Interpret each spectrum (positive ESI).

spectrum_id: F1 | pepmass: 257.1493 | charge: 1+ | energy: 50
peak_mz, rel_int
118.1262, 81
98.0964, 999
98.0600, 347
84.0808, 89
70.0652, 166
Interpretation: Ion C12H21N2O4+, likely [M+H]+ of C12H20N2O4; structure open. Likely class: Carboxylic acids and derivatives. Eluted at 731 s.
Ranked candidates for C12H20N2O4 [M+H]+: CCC(C)C(NC(=O)CN1CCCC1=O)C(=O)O 10%; CC(C)CC(NC(=O)C1CCCN1C=O)C(=O)O (in silico) 6%; CCC(C)C(NC(=O)C1CCCN1C=O)C(=O)O (in silico) 5%; CC(C)CC(NC(=O)CN1CCCC1=O)C(=O)O 3%; other 76%
Assigned peaks: 70.0652: C4H8N+; 84.0808: C5H10N+; 98.0600: C5H8NO+; 98.0964: C6H12N+

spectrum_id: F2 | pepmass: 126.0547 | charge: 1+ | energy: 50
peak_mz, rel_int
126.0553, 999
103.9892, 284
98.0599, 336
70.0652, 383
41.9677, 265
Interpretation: Composition C6H8NO2+; not identified further. Eluted at 730 s.
Assigned peaks: 70.0652: C4H8N+ (C2O2 lost); 98.0599: C5H8NO+ (CO lost); 126.0553: C6H8NO2+ precursor

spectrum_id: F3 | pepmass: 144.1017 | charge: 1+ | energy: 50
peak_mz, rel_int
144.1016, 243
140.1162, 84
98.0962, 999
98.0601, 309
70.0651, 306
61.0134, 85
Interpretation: Composition C7H14NO2+; not identified further. Likely class: Carboxylic acids and derivatives. Eluted at 729 s.
Assigned peaks: 70.0651: C4H8N+ (C3H6O2 lost); 98.0601: C5H8NO+ (C2H6O lost); 98.0962: C6H12N+ (CH2O2 lost); 144.1016: C7H14NO2+ precursor

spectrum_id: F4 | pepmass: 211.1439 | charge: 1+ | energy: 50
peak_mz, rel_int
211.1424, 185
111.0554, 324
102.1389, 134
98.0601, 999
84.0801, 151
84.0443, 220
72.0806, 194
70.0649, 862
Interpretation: Composition C11H19N2O2+; not identified further. Likely class: Carboxylic acids and derivatives. Eluted at 731 s.
Assigned peaks: 70.0649: C4H8N+; 72.0806: C4H10N+; 84.0443: C4H6NO+; 84.0801: C5H10N+; 98.0601: C5H8NO+; 111.0554: C5H7N2O+; 211.1424: C11H19N2O2+ precursor

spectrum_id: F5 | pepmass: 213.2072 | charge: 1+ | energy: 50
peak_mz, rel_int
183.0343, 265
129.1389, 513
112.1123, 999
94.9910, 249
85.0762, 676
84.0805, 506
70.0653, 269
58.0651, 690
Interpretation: Composition C11H25N4+; not identified further. Eluted at 730 s.
Assigned peaks: 58.0651: C3H8N+; 70.0653: C4H8N+; 84.0805: C5H10N+; 85.0762: C4H9N2+; 112.1123: C7H14N+; 129.1389: C7H17N2+ (C4H8N2 lost)

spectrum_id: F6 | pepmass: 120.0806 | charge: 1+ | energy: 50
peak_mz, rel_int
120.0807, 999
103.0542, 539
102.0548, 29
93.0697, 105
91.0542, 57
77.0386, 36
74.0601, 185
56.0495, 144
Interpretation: Composition C8H10N+; not identified further. May be an in-source fragment. Eluted at 731 s.
Assigned peaks: 56.0495: C3H6N+ (C5H4 lost); 77.0386: C6H5+ (C2H5N lost); 91.0542: C7H7+ (CH3N lost); 93.0697: C7H9+ (HCN lost); 103.0542: C8H7+ (NH3 lost); 120.0807: C8H10N+ precursor

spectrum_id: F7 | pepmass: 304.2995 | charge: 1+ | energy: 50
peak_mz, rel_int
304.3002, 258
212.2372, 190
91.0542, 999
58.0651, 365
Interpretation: Composition C21H38N+; not identified further. Eluted at 731 s.
Assigned peaks: 58.0651: C3H8N+; 91.0542: C7H7+; 212.2372: C14H30N+ (C7H8 lost); 304.3002: C21H38N+ precursor

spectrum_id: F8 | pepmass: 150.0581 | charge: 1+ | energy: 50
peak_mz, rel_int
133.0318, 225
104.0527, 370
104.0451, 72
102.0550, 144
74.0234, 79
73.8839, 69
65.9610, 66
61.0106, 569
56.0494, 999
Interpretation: [M+H]+ of Methionine (C5H11NO2S); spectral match. C(=O)(O)C(N)CCSC Stereochemistry is not determined. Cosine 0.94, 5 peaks. Eluted at 731 s.
Assigned peaks: 56.0494: C3H6N+ (C2H6O2S lost); 61.0106: C2H5S+ (C3H7NO2 lost); 102.0550: C4H8NO2+ (CH4S lost); 104.0527: C4H10NS+ (CH2O2 lost); 133.0318: C5H9O2S+ (NH3 lost)

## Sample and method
Species: Escherichia coli
MS platform: Thermo Orbitrap Exploris 240
Strain: clinical isolate
Dose: 4x MIC
Time: 4 h
Material: culture supernatant
Title: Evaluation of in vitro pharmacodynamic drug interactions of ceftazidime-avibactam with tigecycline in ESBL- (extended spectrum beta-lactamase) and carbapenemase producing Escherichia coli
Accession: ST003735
